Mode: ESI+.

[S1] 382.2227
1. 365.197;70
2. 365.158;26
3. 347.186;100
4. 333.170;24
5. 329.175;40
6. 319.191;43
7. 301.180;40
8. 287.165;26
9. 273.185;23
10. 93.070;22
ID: C20H32NO6+; most likely C20H28O6 as [M+NH4]+. No structure assigned. RT 497 s.
Annotated peaks: m/z 93.070 C7H9+; m/z 273.185 C18H25O2+ (C2H7NO4 lost); m/z 287.165 C18H23O3+ (C2H9NO3 lost); m/z 301.180 C19H25O3+ (CH7NO3 lost); m/z 319.191 C19H27O4+ (CH5NO2 lost); m/z 329.175 C20H25O4+ (2 H2O + NH3 lost); m/z 333.170 C19H25O5+ (CH7NO lost); m/z 347.186 C20H27O5+ (H2O + NH3 lost); m/z 365.197 C20H29O6+ (NH3 lost)

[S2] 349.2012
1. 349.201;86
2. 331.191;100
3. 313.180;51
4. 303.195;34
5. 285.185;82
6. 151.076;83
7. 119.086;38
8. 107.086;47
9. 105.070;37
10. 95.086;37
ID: C20H29O5+; most likely C20H28O5 as [M+H]+. No structure assigned. RT 498 s.
Annotated peaks: m/z 95.086 C7H11+; m/z 105.070 C8H9+; m/z 107.086 C8H11+; m/z 119.086 C9H11+; m/z 151.076 C9H11O2+ (C11H18O3 lost); m/z 285.185 C19H25O2+ (CH2O2 + H2O lost); m/z 303.195 C19H27O3+ (CH2O2 lost); m/z 313.180 C20H25O3+ (2 H2O lost); m/z 331.191 C20H27O4+ (H2O lost); m/z 349.201 C20H29O5+ (precursor)

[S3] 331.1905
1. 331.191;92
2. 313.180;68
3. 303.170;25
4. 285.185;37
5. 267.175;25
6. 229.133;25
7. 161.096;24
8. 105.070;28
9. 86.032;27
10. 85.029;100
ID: Composition C20H27O4+; not identified further. RT 499 s.
Annotated peaks: m/z 85.029 C4H5O2+; m/z 105.070 C8H9+; m/z 161.096 C11H13O+ (C9H14O3 lost); m/z 267.175 C19H23O+ (CH2O2 + H2O lost); m/z 285.185 C19H25O2+ (CH2O2 lost); m/z 313.180 C20H25O3+ (H2O lost); m/z 331.191 C20H27O4+ (precursor)

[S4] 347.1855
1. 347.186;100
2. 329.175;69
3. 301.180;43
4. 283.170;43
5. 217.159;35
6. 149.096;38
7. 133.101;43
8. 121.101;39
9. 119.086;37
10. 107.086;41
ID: Composition C20H27O5+; not identified further. RT 499 s.
Annotated peaks: m/z 107.086 C8H11+; m/z 119.086 C9H11+; m/z 121.101 C9H13+; m/z 133.101 C10H13+; m/z 149.096 C10H13O+ (C10H14O4 lost); m/z 217.159 C15H21O+ (C5H6O4 lost); m/z 283.170 C19H23O2+ (CH2O2 + H2O lost); m/z 301.180 C19H25O3+ (CH2O2 lost); m/z 329.175 C20H25O4+ (H2O lost); m/z 347.186 C20H27O5+ (precursor)

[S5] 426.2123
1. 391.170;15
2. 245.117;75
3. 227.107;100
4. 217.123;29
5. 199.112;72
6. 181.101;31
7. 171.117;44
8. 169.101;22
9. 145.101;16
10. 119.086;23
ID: C21H32NO8+; most likely C21H28O8 as [M+NH4]+. No structure assigned. RT 502 s.
Annotated peaks: m/z 119.086 C9H11+; m/z 145.101 C11H13+; m/z 169.101 C13H13+; m/z 171.117 C13H15+; m/z 181.101 C14H13+; m/z 199.112 C14H15O+; m/z 217.123 C14H17O2+; m/z 227.107 C15H15O2+ (C6H17NO6 lost); m/z 245.117 C15H17O3+ (C6H15NO5 lost)

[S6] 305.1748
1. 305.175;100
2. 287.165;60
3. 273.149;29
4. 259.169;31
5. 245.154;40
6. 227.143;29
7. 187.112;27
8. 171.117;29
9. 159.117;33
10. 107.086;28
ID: Composition C18H25O4+; not identified further. RT 504 s.
Annotated peaks: m/z 107.086 C8H11+ (C10H14O4 lost); m/z 159.117 C12H15+ (C6H10O4 lost); m/z 171.117 C13H15+ (C5H10O4 lost); m/z 187.112 C13H15O+ (C5H10O3 lost); m/z 227.143 C16H19O+ (C2H6O3 lost); m/z 245.154 C16H21O2+ (C2H4O2 lost); m/z 259.169 C17H23O2+ (CH2O2 lost); m/z 273.149 C17H21O3+ (CH4O lost); m/z 287.165 C18H23O3+ (H2O lost); m/z 305.175 C18H25O4+ (precursor)

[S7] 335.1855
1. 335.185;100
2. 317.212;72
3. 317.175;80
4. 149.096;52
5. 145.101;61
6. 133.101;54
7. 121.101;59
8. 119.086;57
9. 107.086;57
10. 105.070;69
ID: Composition C19H27O5+; not identified further. RT 505 s.
Annotated peaks: m/z 105.070 C8H9+; m/z 107.086 C8H11+; m/z 119.086 C9H11+; m/z 121.101 C9H13+; m/z 133.101 C10H13+; m/z 145.101 C11H13+ (C8H14O5 lost); m/z 149.096 C10H13O+ (C9H14O4 lost); m/z 317.175 C19H25O4+ (H2O lost); m/z 335.185 C19H27O5+ (precursor)

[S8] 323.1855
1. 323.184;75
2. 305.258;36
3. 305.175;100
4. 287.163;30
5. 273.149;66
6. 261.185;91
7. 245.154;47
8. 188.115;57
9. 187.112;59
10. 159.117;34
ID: C18H27O5+; most likely C18H26O5 as [M+H]+. No structure assigned. RT 505 s.
Annotated peaks: m/z 159.117 C12H15+ (C6H12O5 lost); m/z 187.112 C13H15O+ (C5H12O4 lost); m/z 245.154 C16H21O2+ (C2H6O3 lost); m/z 261.185 C17H25O2+ (CH2O3 lost); m/z 273.149 C17H21O3+ (CH6O2 lost); m/z 305.175 C18H25O4+ (H2O lost); m/z 323.184 C18H27O5+ (precursor)

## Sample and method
Source given for the study: environmental samples
Mass spectrometer: Q Exactive
Study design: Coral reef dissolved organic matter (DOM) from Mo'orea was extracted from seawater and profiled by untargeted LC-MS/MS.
Material: seawater DOM (PPL extract)
Method: Q Exactive LC-MS/MS, PPL extract
Setting: coral reef, Mo'orea
Data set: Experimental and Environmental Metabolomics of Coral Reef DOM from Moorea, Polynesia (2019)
